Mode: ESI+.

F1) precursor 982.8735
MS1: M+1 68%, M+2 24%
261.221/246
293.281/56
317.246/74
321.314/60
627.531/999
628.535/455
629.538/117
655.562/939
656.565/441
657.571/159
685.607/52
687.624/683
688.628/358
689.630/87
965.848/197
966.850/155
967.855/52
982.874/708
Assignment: Level 3: TG 60:5 | C63H112O6 | [M+NH4]+. Elutes at 597 s. Energy setting: 20.
Peak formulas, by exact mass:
  982.874 C63H116NO6+ (precursor)
  966.850 C62H112NO6+
  657.571 C42H75NO4+•
  321.314 C22H41O+
  317.246 C21H33O2+
  261.221 C18H29O+

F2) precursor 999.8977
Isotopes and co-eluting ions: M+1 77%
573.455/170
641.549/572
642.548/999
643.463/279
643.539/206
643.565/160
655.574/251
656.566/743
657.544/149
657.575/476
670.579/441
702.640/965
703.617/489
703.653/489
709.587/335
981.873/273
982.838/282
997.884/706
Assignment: Composition C63H119N2O6+; not identified further. Another ion of the same compound would help confirm this. Elutes at 612 s. Energy setting: 20.
Peak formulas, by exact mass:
  981.873 C63H115NO6+•
  703.653 C41H87N2O6+
  702.640 C45H84NO4+
  670.579 C43H76NO4+
  657.575 C38H77N2O6+
  657.544 C42H73O5+
  643.539 C40H71N2O4+
  642.548 C41H72NO4+

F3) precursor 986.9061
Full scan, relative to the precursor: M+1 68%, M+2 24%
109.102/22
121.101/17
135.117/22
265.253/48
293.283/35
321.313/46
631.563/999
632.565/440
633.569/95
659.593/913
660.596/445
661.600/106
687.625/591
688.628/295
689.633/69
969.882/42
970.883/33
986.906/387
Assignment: [M+NH4]+ of TG 60:3, C63H116O6 (rule-based lipid annotation). Elutes at 638 s. Energy setting: 20.
Peak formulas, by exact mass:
  986.906 C63H120NO6+ (precursor)
  969.882 C63H117O6+
  265.253 C18H33O+

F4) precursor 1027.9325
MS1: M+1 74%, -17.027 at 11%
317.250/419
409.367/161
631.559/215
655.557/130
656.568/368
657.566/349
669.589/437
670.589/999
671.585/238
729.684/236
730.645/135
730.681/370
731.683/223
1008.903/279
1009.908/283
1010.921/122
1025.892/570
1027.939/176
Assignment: Composition C65H123N2O6+; not identified further. Another ion of the same compound would help confirm this. Elutes at 638 s. Energy setting: 20.
Peak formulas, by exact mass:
  1027.939 C65H123N2O6+ (precursor)
  1009.908 C65H119NO6+•
  730.645 C47H86O5+•
  671.585 C43H77NO4+•
  657.566 C42H75NO4+•
  631.559 C36H75N2O6+
  409.367 C26H49O3+

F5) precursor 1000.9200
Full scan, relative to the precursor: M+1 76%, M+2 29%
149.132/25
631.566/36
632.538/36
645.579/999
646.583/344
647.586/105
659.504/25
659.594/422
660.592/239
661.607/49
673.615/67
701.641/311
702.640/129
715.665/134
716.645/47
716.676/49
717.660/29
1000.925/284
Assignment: Composition C64H122NO6+; not identified further. Class: Glycerolipids. Elutes at 652 s. Energy setting: 20.
Peak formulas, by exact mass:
  1000.925 C64H122NO6+ (precursor)
  716.676 C43H90NO6+
  702.640 C45H84NO4+
  701.641 C46H85O4+
  673.615 C44H81O4+
  660.592 C42H78NO4+
  645.579 C42H77O4+

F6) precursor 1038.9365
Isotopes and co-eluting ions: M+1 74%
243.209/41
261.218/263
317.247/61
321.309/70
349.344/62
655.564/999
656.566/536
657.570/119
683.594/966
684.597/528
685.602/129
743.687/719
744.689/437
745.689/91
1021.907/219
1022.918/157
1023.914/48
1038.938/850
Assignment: Composition C67H124NO6+; not identified further. Class: Glycerolipids. Elutes at 653 s. Energy setting: 20.
Peak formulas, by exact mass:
  1038.938 C67H124NO6+ (precursor)
  744.689 C48H90NO4+
  743.687 C49H91O4+
  683.594 C45H79O4+
  655.564 C43H75O4+
  317.247 C21H33O2+

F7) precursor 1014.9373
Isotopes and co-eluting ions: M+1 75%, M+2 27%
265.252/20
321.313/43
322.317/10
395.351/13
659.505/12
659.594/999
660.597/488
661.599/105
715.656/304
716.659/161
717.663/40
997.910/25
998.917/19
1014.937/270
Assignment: Lipid: TG 62:3 (C65H120O6, [M+NH4]+). Elutes at 666 s. Energy setting: 20.
Peak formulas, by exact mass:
  1014.937 C65H124NO6+ (precursor)
  659.594 C43H79O4+

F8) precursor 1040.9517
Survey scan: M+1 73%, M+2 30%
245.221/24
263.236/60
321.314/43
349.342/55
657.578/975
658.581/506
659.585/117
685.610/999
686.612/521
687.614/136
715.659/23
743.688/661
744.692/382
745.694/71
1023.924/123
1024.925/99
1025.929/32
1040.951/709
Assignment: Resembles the [M+NH4]+ spectrum of TG 61:4 (m/z 998.9110); the precursor differs by +C3H6. So [M+NH4]+ of C67H122O6. Probably C3H6 more (longer chain); the site is not known. The link is tentative. Elutes at 675 s. Energy setting: 20.
Peak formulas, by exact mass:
  1040.951 C67H126NO6+ (precursor)
  743.688 C49H91O4+
  685.610 C45H81O4+
  657.578 C43H77O4+
  263.236 C18H31O+

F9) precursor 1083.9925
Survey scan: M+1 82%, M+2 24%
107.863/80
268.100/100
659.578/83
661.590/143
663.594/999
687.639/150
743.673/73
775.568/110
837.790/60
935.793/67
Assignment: Composition C69H131N2O6+; not identified further. Another ion of the same compound would help confirm this. Elutes at 701 s. Energy setting: 20.
Peak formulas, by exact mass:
  837.790 C53H105O6+
  687.639 C44H83N2O3+
  663.594 C42H79O5+
  661.590 C41H77N2O4+

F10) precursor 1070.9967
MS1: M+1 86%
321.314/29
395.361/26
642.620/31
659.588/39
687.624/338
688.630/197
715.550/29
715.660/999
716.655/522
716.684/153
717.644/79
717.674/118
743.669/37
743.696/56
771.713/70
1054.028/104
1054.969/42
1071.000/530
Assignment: Composition C69H132NO6+; not identified further. Elutes at 742 s. Energy setting: 20.
Peak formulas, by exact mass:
  1071.000 C69H132NO6+ (precursor)
  1054.969 C68H128NO6+
  717.674 C47H89O4+
  716.655 C46H86NO4+
  715.660 C47H87O4+

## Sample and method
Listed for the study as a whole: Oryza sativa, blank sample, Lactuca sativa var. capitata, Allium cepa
Instrument: Waters Xevo G2 Q-Tof
Sample: tissue: seed; organism: Brassica napus
Data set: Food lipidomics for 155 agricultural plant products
